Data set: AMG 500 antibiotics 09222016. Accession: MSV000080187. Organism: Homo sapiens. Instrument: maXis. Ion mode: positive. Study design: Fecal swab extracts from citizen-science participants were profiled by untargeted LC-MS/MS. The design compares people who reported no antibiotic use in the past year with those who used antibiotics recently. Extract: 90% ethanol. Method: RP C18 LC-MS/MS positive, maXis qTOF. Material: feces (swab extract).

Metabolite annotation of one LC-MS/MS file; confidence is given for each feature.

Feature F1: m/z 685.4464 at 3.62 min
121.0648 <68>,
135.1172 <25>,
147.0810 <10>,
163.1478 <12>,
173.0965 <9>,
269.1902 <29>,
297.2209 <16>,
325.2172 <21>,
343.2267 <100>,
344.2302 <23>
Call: Ion formula C44H61O6+; adduct and structure open. Class: Steroids and steroid derivatives. Estimated probability 0.93.
Peak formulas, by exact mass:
  m/z 343.2267 C22H31O3+
  m/z 325.2172 C22H29O2+
  m/z 297.2209 C21H29O+
  m/z 269.1902 C19H25O+
  m/z 173.0965 C12H13O+
  m/z 163.1478 C12H19+
  m/z 147.0810 C10H11O+
  m/z 135.1172 C10H15+
  m/z 121.0648 C8H9O+

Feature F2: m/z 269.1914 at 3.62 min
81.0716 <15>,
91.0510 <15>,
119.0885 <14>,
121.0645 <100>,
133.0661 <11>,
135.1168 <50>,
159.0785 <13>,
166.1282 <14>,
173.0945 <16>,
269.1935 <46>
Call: Ion formula C19H25O+; adduct and structure open. Class: Steroids and steroid derivatives. Estimated probability 0.96.
Peak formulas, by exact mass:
  m/z 135.1168 C10H15+ (C9H10O lost)
  m/z 121.0645 C8H9O+ (C11H16 lost)
Candidates, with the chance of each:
  Boldenone, CC12C=CC(=O)C=C1CCC1C2CCC2(C)C(O)CCC12 as [M+H-H2O]+ 30%
  CC1=C2CCC3C(CCC4=CC(=O)C=CC43C)C2CC1 as [M+H]+ 15%
  CC12C=CCC1C1CCC3=CC(=O)C=CC3(C)C1CC2 as [M+H]+ (in silico) 3%
  other 52%

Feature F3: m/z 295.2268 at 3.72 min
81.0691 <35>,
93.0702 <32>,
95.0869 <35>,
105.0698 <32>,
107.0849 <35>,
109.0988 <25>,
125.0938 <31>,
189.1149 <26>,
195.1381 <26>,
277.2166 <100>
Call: Ion formula C18H31O3+; adduct and structure open. Estimated probability 1.00.
Peak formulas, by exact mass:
  m/z 277.2166 C18H29O2+ (H2O lost)
  m/z 195.1381 C12H19O2+ (C6H12O lost)
  m/z 107.0849 C8H11+ (C10H20O3 lost)
  m/z 105.0698 C8H9+ (C10H22O3 lost)
  m/z 93.0702 C7H9+
  m/z 81.0691 C6H9+

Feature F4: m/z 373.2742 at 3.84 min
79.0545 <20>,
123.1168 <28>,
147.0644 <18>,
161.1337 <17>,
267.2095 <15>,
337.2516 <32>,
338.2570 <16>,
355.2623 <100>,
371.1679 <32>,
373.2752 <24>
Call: Ion formula C24H37O3+; adduct and structure open. Estimated probability 0.99.
Peak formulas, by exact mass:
  m/z 373.2752 C24H37O3+ precursor
  m/z 355.2623 C24H35O2+ (H2O lost)
  m/z 337.2516 C24H33O+ (2 H2O lost)
  m/z 267.2095 C20H27+ (C4H10O3 lost)
  m/z 123.1168 C9H15+
  m/z 79.0545 C6H7+

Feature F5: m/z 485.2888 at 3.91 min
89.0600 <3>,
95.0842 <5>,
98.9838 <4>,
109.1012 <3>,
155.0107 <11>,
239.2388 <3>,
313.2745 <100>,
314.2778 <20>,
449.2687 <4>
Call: C22H45O9P, seen as [M+H]+: LPG 16:0. (lysophosphatidylglycerol).
Peak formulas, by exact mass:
  m/z 313.2745 C19H37O3+ (C3H9O6P lost)
  m/z 155.0107 C3H8O5P+
  m/z 109.1012 C8H13+

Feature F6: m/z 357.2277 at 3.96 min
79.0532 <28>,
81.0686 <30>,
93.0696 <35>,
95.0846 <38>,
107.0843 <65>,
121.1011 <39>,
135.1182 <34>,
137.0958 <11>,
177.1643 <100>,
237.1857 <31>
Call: Ion C19H33O6+, likely [M+H]+ of C19H32O6; structure open. Estimated probability 0.95.
Peak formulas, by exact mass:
  m/z 237.1857 C15H25O2+ (C4H8O4 lost)
  m/z 177.1643 C13H21+ (C6H12O6 lost)
  m/z 137.0958 C9H13O+
  m/z 121.1011 C9H13+
  m/z 95.0846 C7H11+
  m/z 93.0696 C7H9+
  m/z 79.0532 C6H7+

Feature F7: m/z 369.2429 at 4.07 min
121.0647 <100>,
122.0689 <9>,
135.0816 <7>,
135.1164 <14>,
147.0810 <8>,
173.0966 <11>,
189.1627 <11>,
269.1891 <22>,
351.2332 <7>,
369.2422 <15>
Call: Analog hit: testolactone | CC12CCC3C(CC=C4CC(=O)C=CC43C)C1CCC(=O)O2 | [M+H]+ | delta +68.0626 | +C5H8. Likely C24H32O3, observed as [M+H]+. The scaffold is a hypothesis.
Peak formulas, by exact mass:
  m/z 369.2422 C24H33O3+ precursor
  m/z 351.2332 C24H31O2+ (H2O lost)
  m/z 269.1891 C19H25O+ (C5H8O2 lost)
  m/z 189.1627 C14H21+ (C10H12O3 lost)
  m/z 173.0966 C12H13O+ (C12H20O2 lost)
  m/z 147.0810 C10H11O+
  m/z 121.0647 C8H9O+

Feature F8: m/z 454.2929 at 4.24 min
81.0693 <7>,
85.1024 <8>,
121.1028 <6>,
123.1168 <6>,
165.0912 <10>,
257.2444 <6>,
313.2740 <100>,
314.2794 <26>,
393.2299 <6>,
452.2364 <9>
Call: [M+H]+ of LPE 16:0, C21H44NO7P (rule-based lipid annotation).
Peak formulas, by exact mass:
  m/z 313.2740 C19H37O3+ (C2H8NO4P lost)
  m/z 165.0912 C10H13O2+
  m/z 123.1168 C9H15+
  m/z 81.0693 C6H9+

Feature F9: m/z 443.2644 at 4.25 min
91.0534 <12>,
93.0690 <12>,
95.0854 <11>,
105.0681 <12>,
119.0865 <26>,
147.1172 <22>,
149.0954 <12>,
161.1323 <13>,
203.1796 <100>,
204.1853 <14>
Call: Ion formula C23H39O8+; adduct and structure open. Class: Prenol lipids. Estimated probability 0.94.
Peak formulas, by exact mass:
  m/z 203.1796 C15H23+
  m/z 161.1323 C12H17+
  m/z 149.0954 C10H13O+
  m/z 147.1172 C11H15+
  m/z 95.0854 C7H11+
  m/z 93.0690 C7H9+
  m/z 91.0534 C7H7+

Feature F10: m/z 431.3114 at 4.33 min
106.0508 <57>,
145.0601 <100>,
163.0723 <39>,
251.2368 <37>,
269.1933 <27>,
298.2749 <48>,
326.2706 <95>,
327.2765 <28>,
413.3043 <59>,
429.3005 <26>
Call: Ion C22H43N2O6+, likely [M+H]+ of C22H42N2O6; structure open. Class: Carboxylic acids and derivatives. Estimated probability 0.95.
Peak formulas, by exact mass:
  m/z 326.2706 C19H36NO3+ (C3H7NO3 lost)
  m/z 298.2749 C18H36NO2+ (C4H7NO4 lost)
  m/z 251.2368 C17H31O+ (C5H12N2O5 lost)
  m/z 145.0601 C5H9N2O3+
Candidates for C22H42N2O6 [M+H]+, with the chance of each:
  N-3-hydroxy-13-methyl-hexadecanoyl glycyl-serine, CC(C)CCCCCCCCCCCC(O)CC(=O)NCC(=O)NC(CO)C(=O)O 46%
  CCCCCCCCCCCCCCC(O)CC(=O)NCC(=O)NC(CO)C(=O)O (in silico) 4%
  other 50%

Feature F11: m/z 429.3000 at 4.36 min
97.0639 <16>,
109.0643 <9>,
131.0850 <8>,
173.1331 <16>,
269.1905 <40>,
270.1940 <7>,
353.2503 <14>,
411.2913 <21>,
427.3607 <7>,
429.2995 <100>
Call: Ion formula C27H41O4+; adduct and structure open. Estimated probability 0.98.
Peak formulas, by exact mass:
  m/z 429.2995 C27H41O4+ precursor
  m/z 411.2913 C27H39O3+ (H2O lost)
  m/z 269.1905 C19H25O+ (C8H16O3 lost)
  m/z 173.1331 C13H17+
  m/z 131.0850 C10H11+
  m/z 109.0643 C7H9O+
  m/z 97.0639 C6H9O+

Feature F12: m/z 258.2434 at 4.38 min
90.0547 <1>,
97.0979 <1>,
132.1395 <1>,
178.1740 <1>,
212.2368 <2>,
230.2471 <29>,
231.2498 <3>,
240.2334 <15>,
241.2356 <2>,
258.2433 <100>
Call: Ion formula C15H32NO2+; adduct and structure open. Estimated probability 1.00.
Peak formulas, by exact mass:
  m/z 258.2433 C15H32NO2+ precursor
  m/z 240.2334 C15H30NO+ (H2O lost)
  m/z 230.2471 C14H32NO+ (CO lost)
  m/z 212.2368 C14H30N+ (CH2O2 lost)

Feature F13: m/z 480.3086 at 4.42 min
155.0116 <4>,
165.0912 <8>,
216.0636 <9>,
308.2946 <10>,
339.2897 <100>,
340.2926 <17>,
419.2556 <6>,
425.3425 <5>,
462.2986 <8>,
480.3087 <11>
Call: Level 3: LPE 18:1 | C23H46NO7P | [M+H]+.
Peak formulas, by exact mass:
  m/z 480.3087 C23H47NO7P+ precursor
  m/z 462.2986 C23H45NO6P+ (H2O lost)
  m/z 419.2556 C21H40O6P+ (C2H7NO lost)
  m/z 339.2897 C21H39O3+ (C2H8NO4P lost)
  m/z 308.2946 C20H38NO+ (C3H9O6P lost)
  m/z 216.0636 C5H15NO6P+
  m/z 165.0912 C10H13O2+

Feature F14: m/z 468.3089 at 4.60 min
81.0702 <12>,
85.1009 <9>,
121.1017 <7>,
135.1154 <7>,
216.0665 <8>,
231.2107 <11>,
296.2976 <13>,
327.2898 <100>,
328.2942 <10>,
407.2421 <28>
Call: [M+H]+ of LPE 17:0, C22H46NO7P (rule-based lipid annotation). The spectrum gives chain length, not branching or attachment site.
Peak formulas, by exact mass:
  m/z 327.2898 C20H39O3+ (C2H8NO4P lost)
  m/z 231.2107 C17H27+
  m/z 121.1017 C9H13+
  m/z 85.1009 C6H13+
  m/z 81.0702 C6H9+

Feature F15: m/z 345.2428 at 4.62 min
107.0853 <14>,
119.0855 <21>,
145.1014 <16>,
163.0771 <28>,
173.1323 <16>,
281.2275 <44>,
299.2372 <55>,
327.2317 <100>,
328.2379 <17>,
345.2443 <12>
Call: Ion formula C22H33O3+; adduct and structure open. Estimated probability 1.00.
Peak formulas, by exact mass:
  m/z 345.2443 C22H33O3+ precursor
  m/z 327.2317 C22H31O2+ (H2O lost)
  m/z 299.2372 C21H31O+ (CH2O2 lost)
  m/z 281.2275 C21H29+ (CH2O2 + H2O lost)
  m/z 173.1323 C13H17+ (C9H16O3 lost)
  m/z 145.1014 C11H13+
  m/z 119.0855 C9H11+
  m/z 107.0853 C8H11+

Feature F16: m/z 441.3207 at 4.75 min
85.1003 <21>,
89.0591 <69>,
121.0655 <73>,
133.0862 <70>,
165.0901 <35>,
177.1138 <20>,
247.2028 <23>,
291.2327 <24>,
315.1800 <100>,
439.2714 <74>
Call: Ion C25H45O6+, likely [M+H]+ of C25H44O6; structure open. Class: Benzene and substituted derivatives. Estimated probability 0.94.
Peak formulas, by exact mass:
  m/z 315.1800 C16H27O6+ (C9H18 lost)
  m/z 291.2327 C19H31O2+ (C6H14O4 lost)
  m/z 165.0901 C10H13O2+
  m/z 121.0655 C8H9O+
  m/z 85.1003 C6H13+
Candidates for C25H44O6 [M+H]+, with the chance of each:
  CCCCCCC(C)(C)c1ccc(OCCOCCOCCOCCOCCO)cc1 23%
  CCCCCCCCCc1ccc(OCCOCCOCCOCCOCCO)cc1 22%
  other 55%

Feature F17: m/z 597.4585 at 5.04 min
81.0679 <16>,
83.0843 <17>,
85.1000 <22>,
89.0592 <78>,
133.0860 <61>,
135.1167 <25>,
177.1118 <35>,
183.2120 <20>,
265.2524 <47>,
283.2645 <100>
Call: Ion C31H65O10+, likely [M+H]+ of C31H64O10; structure open. Class: Organooxygen compounds. Estimated probability 0.94.
Peak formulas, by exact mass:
  m/z 283.2645 C18H35O2+
  m/z 265.2524 C18H33O+
  m/z 177.1118 C8H17O4+
  m/z 135.1167 C10H15+
  m/z 133.0860 C6H13O3+
  m/z 89.0592 C4H9O2+
Candidates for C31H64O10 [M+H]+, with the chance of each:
  CCCCCCCCCCCCCOCCOCCOCCOCCOCCOCCOCCOCCOCCO 22%
  CC(C)CCCCCCCCCCOCCOCCOCCOCCOCCOCCOCCOCCOCCO 5%
  other 73%

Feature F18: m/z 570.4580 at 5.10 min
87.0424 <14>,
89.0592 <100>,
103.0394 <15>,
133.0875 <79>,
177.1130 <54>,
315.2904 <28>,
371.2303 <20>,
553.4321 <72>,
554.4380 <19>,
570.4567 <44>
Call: Ion formula C29H64NO9+; adduct and structure open. Estimated probability 0.97.
Peak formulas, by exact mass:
  m/z 570.4567 C29H64NO9+ precursor
  m/z 553.4321 C29H61O9+ (NH3 lost)
  m/z 177.1130 C8H17O4+
  m/z 103.0394 C4H7O3+
  m/z 89.0592 C4H9O2+

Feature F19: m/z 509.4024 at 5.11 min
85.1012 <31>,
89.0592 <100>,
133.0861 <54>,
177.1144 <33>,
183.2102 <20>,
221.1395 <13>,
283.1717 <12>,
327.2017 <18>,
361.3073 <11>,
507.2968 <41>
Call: Ion C27H57O8+, likely [M+H]+ of C27H56O8; structure open. Class: Organooxygen compounds. Estimated probability 0.92.
Peak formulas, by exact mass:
  m/z 327.2017 C14H31O8+ (C13H26 lost)
  m/z 183.2102 C13H27+
  m/z 85.1012 C6H13+
Candidates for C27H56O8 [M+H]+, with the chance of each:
  CCCCCCCCCCCCCOCCOCCOCCOCCOCCOCCOCCO 13%
  CC(C)CCCCCCCCCCOCCOCCOCCOCCOCCOCCOCCO 9%
  other 78%

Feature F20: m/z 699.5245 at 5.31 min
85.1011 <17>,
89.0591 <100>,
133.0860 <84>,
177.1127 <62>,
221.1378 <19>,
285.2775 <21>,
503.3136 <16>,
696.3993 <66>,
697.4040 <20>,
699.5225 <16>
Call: Ion C36H75O12+, likely [M+H]+ of C36H74O12; structure open. Class: Organooxygen compounds. Estimated probability 0.90.
Peak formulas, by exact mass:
  m/z 699.5225 C36H75O12+ precursor
  m/z 285.2775 C18H37O2+
  m/z 221.1378 C10H21O5+
  m/z 177.1127 C8H17O4+
  m/z 133.0860 C6H13O3+
  m/z 89.0591 C4H9O2+
  m/z 85.1011 C6H13+
Candidates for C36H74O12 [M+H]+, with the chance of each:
  CCCCCCCCCCCCCCOCCOCCOCCOCCOCCOCCOCCOCCOCCOCCOCCO 47%
  other 53%

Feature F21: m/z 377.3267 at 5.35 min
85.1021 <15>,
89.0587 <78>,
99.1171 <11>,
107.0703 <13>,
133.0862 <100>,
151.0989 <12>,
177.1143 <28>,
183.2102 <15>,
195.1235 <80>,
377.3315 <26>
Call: Ion C21H45O5+, likely [M+H]+ of C21H44O5; structure open. Class: Organooxygen compounds. Estimated probability 0.95.
Peak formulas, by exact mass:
  m/z 195.1235 C8H19O5+ (C13H26 lost)
  m/z 183.2102 C13H27+ (C8H18O5 lost)
  m/z 107.0703 C4H11O3+
  m/z 99.1171 C7H15+
Candidates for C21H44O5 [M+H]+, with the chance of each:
  2-[2-[2-(2-tridecoxyethoxy)ethoxy]ethoxy]ethanol, CCCCCCCCCCCCCOCCOCCOCCOCCO 43%
  2-[2-[2-[2-(11-methyldodecoxy)ethoxy]ethoxy]ethoxy]ethanol, CC(C)CCCCCCCCCCOCCOCCOCCOCCO 5%
  other 52%

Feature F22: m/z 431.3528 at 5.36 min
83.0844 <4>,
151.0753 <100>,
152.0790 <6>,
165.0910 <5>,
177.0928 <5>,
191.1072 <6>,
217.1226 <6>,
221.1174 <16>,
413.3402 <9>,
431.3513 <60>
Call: Ion formula C28H47O3+; adduct and structure open. Class: Prenol lipids. Estimated probability 1.00.
Peak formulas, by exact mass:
  m/z 431.3513 C28H47O3+ precursor
  m/z 413.3402 C28H45O2+ (H2O lost)
  m/z 221.1174 C13H17O3+
  m/z 217.1226 C14H17O2+
  m/z 191.1072 C12H15O2+
  m/z 165.0910 C10H13O2+
  m/z 151.0753 C9H11O2+

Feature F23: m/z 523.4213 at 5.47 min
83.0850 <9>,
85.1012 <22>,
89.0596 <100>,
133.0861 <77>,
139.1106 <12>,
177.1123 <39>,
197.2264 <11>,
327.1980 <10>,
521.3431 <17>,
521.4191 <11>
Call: Ion C28H59O8+, likely [M+H]+ of C28H58O8; structure open. Class: Organooxygen compounds. Estimated probability 0.93.
Peak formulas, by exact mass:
  m/z 197.2264 C14H29+
  m/z 85.1012 C6H13+
  m/z 83.0850 C6H11+
Candidates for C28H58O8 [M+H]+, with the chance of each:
  CCCCCCCCCCCCCCOCCOCCOCCOCCOCCOCCOCCO 47%
  other 53%

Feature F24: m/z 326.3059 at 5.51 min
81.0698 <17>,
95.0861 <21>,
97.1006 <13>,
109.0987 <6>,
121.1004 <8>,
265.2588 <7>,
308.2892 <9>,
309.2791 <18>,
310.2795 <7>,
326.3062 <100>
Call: Ion formula C20H40NO2+; adduct and structure open. Estimated probability 1.00.
Peak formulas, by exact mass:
  m/z 326.3062 C20H40NO2+ precursor
  m/z 309.2791 C20H37O2+ (NH3 lost)
  m/z 121.1004 C9H13+
  m/z 97.1006 C7H13+
  m/z 95.0861 C7H11+
  m/z 81.0698 C6H9+

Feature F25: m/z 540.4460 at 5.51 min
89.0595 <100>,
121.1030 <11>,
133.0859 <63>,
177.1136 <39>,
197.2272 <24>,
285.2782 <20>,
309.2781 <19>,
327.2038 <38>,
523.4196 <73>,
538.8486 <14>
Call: Ion formula C28H62NO8+; adduct and structure open. Class: Organooxygen compounds. Estimated probability 0.99.
Peak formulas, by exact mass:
  m/z 523.4196 C28H59O8+ (NH3 lost)
  m/z 285.2782 C18H37O2+
  m/z 197.2272 C14H29+

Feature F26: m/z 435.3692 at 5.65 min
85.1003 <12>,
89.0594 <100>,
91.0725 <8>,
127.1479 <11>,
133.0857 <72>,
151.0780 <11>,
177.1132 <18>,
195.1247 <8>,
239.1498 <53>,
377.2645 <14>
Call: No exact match. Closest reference: Laureth-5, CCCCCCCCCCCCOCCOCCOCCOCCOCCO ([M+H]+ 407.3367), shifted by +28.0313 (+C2H4). That gives C24H50O6 ([M+H]+). The link is tentative.
Peak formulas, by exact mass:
  m/z 239.1498 C10H23O6+ (C14H28 lost)
  m/z 127.1479 C9H19+
  m/z 85.1003 C6H13+

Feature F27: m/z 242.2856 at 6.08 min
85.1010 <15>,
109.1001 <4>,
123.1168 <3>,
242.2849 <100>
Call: Ion formula C16H36N+; adduct and structure open. Class: Organonitrogen compounds. Estimated probability 0.92.
Peak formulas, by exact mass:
  m/z 242.2849 C16H36N+ precursor
  m/z 85.1010 C6H13+ (C10H23N lost)

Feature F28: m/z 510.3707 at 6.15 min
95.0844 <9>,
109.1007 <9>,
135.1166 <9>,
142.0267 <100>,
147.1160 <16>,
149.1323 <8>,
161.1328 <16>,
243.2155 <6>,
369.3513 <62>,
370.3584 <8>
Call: [M+H]+ of C29H52NO4P; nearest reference CC(C)CCCC(C)C1CCC2C3CC=C4CC(OP(=O)(O)OCCN)CCC4(C)C3CCC12C, or a close isomer.
Peak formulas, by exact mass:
  m/z 369.3513 C27H45+ (C2H8NO4P lost)
  m/z 161.1328 C12H17+
  m/z 149.1323 C11H17+
  m/z 147.1160 C11H15+
  m/z 142.0267 C2H9NO4P+
  m/z 135.1166 C10H15+
  m/z 109.1007 C8H13+

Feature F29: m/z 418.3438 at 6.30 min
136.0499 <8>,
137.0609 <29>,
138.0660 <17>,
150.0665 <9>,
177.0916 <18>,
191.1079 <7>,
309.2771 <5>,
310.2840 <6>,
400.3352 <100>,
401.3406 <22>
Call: Unknown.

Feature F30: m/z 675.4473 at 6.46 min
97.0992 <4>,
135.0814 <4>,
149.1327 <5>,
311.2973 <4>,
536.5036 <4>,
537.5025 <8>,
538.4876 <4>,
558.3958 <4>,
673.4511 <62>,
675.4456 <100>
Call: No confident match or formula.
